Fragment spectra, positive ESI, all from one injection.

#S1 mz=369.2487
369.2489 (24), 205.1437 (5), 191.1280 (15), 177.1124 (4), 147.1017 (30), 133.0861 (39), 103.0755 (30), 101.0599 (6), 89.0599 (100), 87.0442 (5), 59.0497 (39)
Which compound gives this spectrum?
Ion C17H37O8+, likely [M+H]+ of C17H36O8; structure open. Confidence 0.97. It comes off at 205 s.
Peak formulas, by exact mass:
- m/z 369.2489 C17H37O8+ (precursor)
- m/z 205.1437 C10H21O4+ (loss of C7H16O4)
- m/z 191.1280 C9H19O4+ (loss of C8H18O4)
- m/z 147.1017 C7H15O3+
- m/z 103.0755 C5H11O2+
- m/z 101.0599 C5H9O2+
- m/z 89.0599 C4H9O2+
- m/z 87.0442 C4H7O2+
- m/z 59.0497 C3H7O+

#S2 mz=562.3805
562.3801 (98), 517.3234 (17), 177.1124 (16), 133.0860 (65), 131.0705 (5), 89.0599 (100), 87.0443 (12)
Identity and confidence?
Ion C25H56NO12+, likely [M+NH4]+ of C25H52O12; structure open. Confidence 0.97. It comes off at 207 s.
Candidates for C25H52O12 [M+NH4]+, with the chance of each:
- CC(C)OCCOCCOCCOCCOCCOCCOCCOCCOCCOCCOCCO 6%
- CCOCCOCCOCCOCCOCCOCCOCCOCCOCCOCCOCCOC 5%
- CC(COCCOCCOCCOCCOCCO)OCC(C)OCC(C)OCCOCCOCCO (in silico) 4%
- not listed 85%
Peak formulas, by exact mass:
- m/z 562.3801 C25H56NO12+ (precursor)
- m/z 517.3234 C23H49O12+ (loss of C2H7N)
- m/z 131.0705 C6H11O3+
- m/z 89.0599 C4H9O2+
- m/z 87.0443 C4H7O2+

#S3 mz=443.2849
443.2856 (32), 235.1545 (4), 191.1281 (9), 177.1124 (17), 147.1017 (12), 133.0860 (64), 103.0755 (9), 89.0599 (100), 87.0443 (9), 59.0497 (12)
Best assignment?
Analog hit: Nonaethylene glycol | OCCOCCOCCOCCOCCOCCOCCOCCOCCO | [M+H]+ | delta +28.0313 | +C2H4. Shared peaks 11, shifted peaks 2. So [M+H]+ of C20H42O10. The scaffold is a hypothesis. It comes off at 207 s.
Peak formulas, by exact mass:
- m/z 443.2856 C20H43O10+ (precursor)
- m/z 89.0599 C4H9O2+
- m/z 87.0443 C4H7O2+

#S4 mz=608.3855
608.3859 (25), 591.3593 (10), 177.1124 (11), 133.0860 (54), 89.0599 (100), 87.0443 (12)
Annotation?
Formula C26H54O14, ion [M+NH4]+. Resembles HO-PEG13-OH (OCCOCCOCCOCCOCCOCCOCCOCCOCCOCCOCCOCCOCCO) but not peak for peak; possibly an isomer. It comes off at 208 s.
Peak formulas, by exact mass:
- m/z 608.3859 C26H58NO14+ (precursor)
- m/z 89.0599 C4H9O2+
- m/z 87.0443 C4H7O2+

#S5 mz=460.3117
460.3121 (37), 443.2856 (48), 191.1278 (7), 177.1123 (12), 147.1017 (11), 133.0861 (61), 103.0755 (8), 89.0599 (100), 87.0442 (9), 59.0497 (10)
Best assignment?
Ion C20H46NO10+, likely [M+NH4]+ of C20H42O10; structure open. Confidence 0.96. It comes off at 208 s.
Peak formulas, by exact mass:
- m/z 460.3121 C20H46NO10+ (precursor)
- m/z 443.2856 C20H43O10+ (loss of NH3)
- m/z 191.1278 C9H19O4+
- m/z 147.1017 C7H15O3+
- m/z 103.0755 C5H11O2+
- m/z 89.0599 C4H9O2+
- m/z 87.0442 C4H7O2+
- m/z 59.0497 C3H7O+

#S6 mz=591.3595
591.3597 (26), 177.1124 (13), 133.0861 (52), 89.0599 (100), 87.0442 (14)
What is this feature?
HO-PEG13-OH, C26H54O14, [M+H]+, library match (level 2). SMILES OCCOCCOCCOCCOCCOCCOCCOCCOCCOCCOCCOCCOCCO. It comes off at 208 s.
Peak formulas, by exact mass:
- m/z 591.3597 C26H55O14+ (precursor)
- m/z 89.0599 C4H9O2+
- m/z 87.0442 C4H7O2+

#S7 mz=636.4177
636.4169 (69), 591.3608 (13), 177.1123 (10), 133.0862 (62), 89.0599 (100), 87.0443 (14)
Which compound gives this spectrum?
Ion C28H62NO14+, likely [M+NH4]+ of C28H58O14; structure open. Confidence 0.93. It comes off at 208 s.
Candidates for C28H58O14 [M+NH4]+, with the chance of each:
- CCOCCOCCOCCOCCOCCOCCOCCOCCOCCOCCOCCOCCOCCO 19%
- OCCOCCOCCOCCOCCOCCOCCCCOCCOCCOCCOCCOCCOCCO (in silico) 13%
- not listed 68%
Peak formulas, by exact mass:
- m/z 636.4169 C28H62NO14+ (precursor)
- m/z 591.3608 C26H55O14+ (loss of C2H7N)
- m/z 89.0599 C4H9O2+
- m/z 87.0443 C4H7O2+

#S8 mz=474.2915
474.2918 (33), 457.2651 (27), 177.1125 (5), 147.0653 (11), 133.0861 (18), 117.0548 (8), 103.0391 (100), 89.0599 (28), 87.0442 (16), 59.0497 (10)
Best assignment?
Ion C20H44NO11+, likely [M+NH4]+ of C20H40O11; structure open. Class: Carboxylic acids and derivatives. Confidence 0.99. It comes off at 211 s.
Candidates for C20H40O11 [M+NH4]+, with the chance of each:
- COCCOCCOCCOCCOCCOCCOCCOCCOCC(=O)OC 16%
- CCOC(=O)COCCOCCOCCOCCOCCOCCOCCOCCO (in silico) 6%
- COC(=O)CCOCCOCCOCCOCCOCCOCCOCCOCCO 3%
- not listed 75%
Peak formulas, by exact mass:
- m/z 474.2918 C20H44NO11+ (precursor)
- m/z 457.2651 C20H41O11+ (loss of NH3)
- m/z 147.0653 C6H11O4+
- m/z 117.0548 C5H9O3+
- m/z 103.0391 C4H7O3+
- m/z 89.0599 C4H9O2+
- m/z 87.0442 C4H7O2+
- m/z 59.0497 C3H7O+

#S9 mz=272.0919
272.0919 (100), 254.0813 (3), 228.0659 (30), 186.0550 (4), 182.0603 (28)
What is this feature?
Ion C15H14NO4+, likely [M+H]+ of C15H13NO4; structure open. Confidence 0.97. It comes off at 212 s.
Peak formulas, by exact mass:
- m/z 272.0919 C15H14NO4+ (precursor)
- m/z 254.0813 C15H12NO3+ (loss of H2O)
- m/z 228.0659 C13H10NO3+ (loss of C2H4O)
- m/z 186.0550 C11H8NO2+ (loss of C4H6O2)
- m/z 182.0603 C12H8NO+ (loss of C3H6O3)

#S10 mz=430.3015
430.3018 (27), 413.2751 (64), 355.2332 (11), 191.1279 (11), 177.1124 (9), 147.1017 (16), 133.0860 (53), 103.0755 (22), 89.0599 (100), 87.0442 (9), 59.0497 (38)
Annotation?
Ion C19H44NO9+, likely [M+NH4]+ of C19H40O9; structure open. Class: Organooxygen compounds. Confidence 0.96. It comes off at 213 s.
Peak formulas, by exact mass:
- m/z 430.3018 C19H44NO9+ (precursor)
- m/z 413.2751 C19H41O9+ (loss of NH3)
- m/z 355.2332 C16H35O8+ (loss of C3H9NO)
- m/z 191.1279 C9H19O4+
- m/z 147.1017 C7H15O3+
- m/z 103.0755 C5H11O2+
- m/z 89.0599 C4H9O2+
- m/z 87.0442 C4H7O2+
- m/z 59.0497 C3H7O+

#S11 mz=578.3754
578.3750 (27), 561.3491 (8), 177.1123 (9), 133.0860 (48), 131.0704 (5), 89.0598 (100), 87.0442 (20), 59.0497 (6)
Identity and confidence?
Ion C25H56NO13+, likely [M+NH4]+ of C25H52O13; structure open. Confidence 0.99. It comes off at 214 s.
Candidates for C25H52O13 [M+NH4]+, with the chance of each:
- COCCOCCOCCOCCOCCOCCOCCOCCOCCOCCOCCOCCO 30%
- CC(O)COCCOCCOCCOCCOCCOCCOCCOCCOCCOCCOCCO 13%
- OCCCOCCOCCOCCOCCOCCOCCOCCOCCOCCOCCOCCO (in silico) 4%
- not listed 53%
Peak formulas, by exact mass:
- m/z 578.3750 C25H56NO13+ (precursor)
- m/z 561.3491 C25H53O13+ (loss of NH3)
- m/z 131.0704 C6H11O3+
- m/z 89.0598 C4H9O2+
- m/z 87.0442 C4H7O2+
- m/z 59.0497 C3H7O+

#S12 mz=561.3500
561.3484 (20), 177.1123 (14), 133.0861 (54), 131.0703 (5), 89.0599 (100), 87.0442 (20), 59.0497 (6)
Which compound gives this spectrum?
Ion formula C25H53O13+; adduct and structure open. Confidence 0.92. It comes off at 215 s.
Peak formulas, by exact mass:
- m/z 561.3484 C25H53O13+ (precursor)
- m/z 131.0703 C6H11O3+
- m/z 89.0599 C4H9O2+
- m/z 87.0442 C4H7O2+
- m/z 59.0497 C3H7O+

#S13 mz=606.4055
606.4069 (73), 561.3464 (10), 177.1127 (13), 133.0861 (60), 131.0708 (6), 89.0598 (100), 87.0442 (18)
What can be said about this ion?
Ion C27H60NO13+, likely [M+NH4]+ of C27H56O13; structure open. Confidence 0.97. It comes off at 216 s.
Peak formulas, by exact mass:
- m/z 606.4069 C27H60NO13+ (precursor)
- m/z 131.0708 C6H11O3+
- m/z 89.0598 C4H9O2+
- m/z 87.0442 C4H7O2+

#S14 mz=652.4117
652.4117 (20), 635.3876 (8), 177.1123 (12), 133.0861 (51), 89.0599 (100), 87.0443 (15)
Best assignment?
[M+NH4]+ of C28H58O15. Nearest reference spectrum HO-PEG14-OH, OCCOCCOCCOCCOCCOCCOCCOCCOCCOCCOCCOCCOCCOCCO; the fit is partial, so an isomer is as likely. It comes off at 217 s.
Peak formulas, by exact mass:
- m/z 652.4117 C28H62NO15+ (precursor)
- m/z 635.3876 C28H59O15+ (loss of NH3)
- m/z 89.0599 C4H9O2+
- m/z 87.0443 C4H7O2+

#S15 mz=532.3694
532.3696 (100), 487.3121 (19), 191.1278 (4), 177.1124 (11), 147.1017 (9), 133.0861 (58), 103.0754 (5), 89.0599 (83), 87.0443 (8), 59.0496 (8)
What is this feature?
Ion C24H54NO11+, likely [M+NH4]+ of C24H50O11; structure open. Class: Organooxygen compounds. Confidence 0.93. It comes off at 218 s.
Candidates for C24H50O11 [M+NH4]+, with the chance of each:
- CC(CO)OCC(C)OCC(C)OCC(C)OCCOCCOCCOCCOCCOCCO (in silico) 8%
- CCCCOCCOCCOCCOCCOCCOCCOCCOCCOCCOCCO 8%
- CCC(C)OCCOCCOCCOCCOCCOCCOCCOCCOCCOCCO 4%
- not listed 80%
Peak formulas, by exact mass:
- m/z 532.3696 C24H54NO11+ (precursor)
- m/z 487.3121 C22H47O11+ (loss of C2H7N)
- m/z 191.1278 C9H19O4+
- m/z 147.1017 C7H15O3+
- m/z 103.0754 C5H11O2+
- m/z 89.0599 C4H9O2+
- m/z 87.0443 C4H7O2+
- m/z 59.0496 C3H7O+

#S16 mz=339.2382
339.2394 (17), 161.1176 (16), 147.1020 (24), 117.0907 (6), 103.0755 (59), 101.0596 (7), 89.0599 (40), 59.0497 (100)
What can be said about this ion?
Ion C16H35O7+, likely [M+H]+ of C16H34O7; structure open. Confidence 0.98. It comes off at 219 s.
Peak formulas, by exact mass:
- m/z 339.2394 C16H35O7+ (precursor)
- m/z 161.1176 C8H17O3+ (loss of C8H18O4)
- m/z 147.1020 C7H15O3+ (loss of C9H20O4)
- m/z 117.0907 C6H13O2+
- m/z 103.0755 C5H11O2+
- m/z 101.0596 C5H9O2+
- m/z 89.0599 C4H9O2+
- m/z 59.0497 C3H7O+

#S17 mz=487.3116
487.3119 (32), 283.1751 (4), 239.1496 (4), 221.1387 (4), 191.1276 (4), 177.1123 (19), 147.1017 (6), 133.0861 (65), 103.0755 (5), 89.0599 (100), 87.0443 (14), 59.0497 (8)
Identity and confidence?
Ion C22H47O11+, likely [M+H]+ of C22H46O11; structure open. Confidence 0.92. It comes off at 220 s.
Peak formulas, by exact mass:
- m/z 487.3119 C22H47O11+ (precursor)
- m/z 283.1751 C12H27O7+
- m/z 239.1496 C10H23O6+
- m/z 221.1387 C10H21O5+
- m/z 191.1276 C9H19O4+
- m/z 147.1017 C7H15O3+
- m/z 103.0755 C5H11O2+
- m/z 89.0599 C4H9O2+
- m/z 87.0443 C4H7O2+
- m/z 59.0497 C3H7O+

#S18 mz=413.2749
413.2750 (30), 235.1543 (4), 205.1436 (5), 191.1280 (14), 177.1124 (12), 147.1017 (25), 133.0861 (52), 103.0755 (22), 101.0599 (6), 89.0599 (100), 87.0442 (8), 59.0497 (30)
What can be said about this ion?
Ion C19H41O9+, likely [M+H]+ of C19H40O9; structure open. Class: Organooxygen compounds. Confidence 0.91. It comes off at 220 s.
Peak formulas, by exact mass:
- m/z 413.2750 C19H41O9+ (precursor)
- m/z 235.1543 C11H23O5+ (loss of C8H18O4)
- m/z 205.1436 C10H21O4+
- m/z 191.1280 C9H19O4+
- m/z 147.1017 C7H15O3+
- m/z 103.0755 C5H11O2+
- m/z 101.0599 C5H9O2+
- m/z 89.0599 C4H9O2+
- m/z 87.0442 C4H7O2+
- m/z 59.0497 C3H7O+

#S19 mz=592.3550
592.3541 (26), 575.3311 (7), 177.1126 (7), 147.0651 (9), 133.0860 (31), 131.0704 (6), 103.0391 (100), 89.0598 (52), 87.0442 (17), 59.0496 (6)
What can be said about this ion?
Ion C25H54NO14+, likely [M+NH4]+ of C25H50O14; structure open. Class: Carboxylic acids and derivatives. Confidence 0.99. It comes off at 222 s.
Candidates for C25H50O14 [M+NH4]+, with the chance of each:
- COC(=O)COCCOCCOCCOCCOCCOCCOCCOCCOCCOCCOCCO 18%
- not listed 82%
Peak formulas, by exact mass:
- m/z 592.3541 C25H54NO14+ (precursor)
- m/z 147.0651 C6H11O4+
- m/z 131.0704 C6H11O3+
- m/z 103.0391 C4H7O3+
- m/z 89.0598 C4H9O2+
- m/z 87.0442 C4H7O2+
- m/z 59.0496 C3H7O+

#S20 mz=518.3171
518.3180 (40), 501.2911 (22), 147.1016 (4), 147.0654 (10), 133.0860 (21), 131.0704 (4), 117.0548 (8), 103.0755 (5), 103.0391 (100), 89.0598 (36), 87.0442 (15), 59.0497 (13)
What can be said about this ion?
Ion C22H48NO12+, likely [M+NH4]+ of C22H44O12; structure open. Confidence 0.90. It comes off at 223 s.
Candidates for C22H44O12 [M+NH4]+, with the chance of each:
- CCOC(=O)COCCOCCOCCOCCOCCOCCOCCOCCOCCO (in silico) 20%
- COC(=O)CCOCCOCCOCCOCCOCCOCCOCCOCCOCCO 3%
- not listed 77%
Peak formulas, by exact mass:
- m/z 518.3180 C22H48NO12+ (precursor)
- m/z 501.2911 C22H45O12+ (loss of NH3)
- m/z 147.1016 C7H15O3+
- m/z 147.0654 C6H11O4+
- m/z 131.0704 C6H11O3+
- m/z 117.0548 C5H9O3+
- m/z 103.0755 C5H11O2+
- m/z 103.0391 C4H7O3+
- m/z 89.0598 C4H9O2+
- m/z 87.0442 C4H7O2+
- m/z 59.0497 C3H7O+

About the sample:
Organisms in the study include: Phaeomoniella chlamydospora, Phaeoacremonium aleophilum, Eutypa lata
Acquired on: Q Exactive
Study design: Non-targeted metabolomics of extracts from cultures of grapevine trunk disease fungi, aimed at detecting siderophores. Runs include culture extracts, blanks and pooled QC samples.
Material: fungal culture extract
Project: Fungal Siderophores
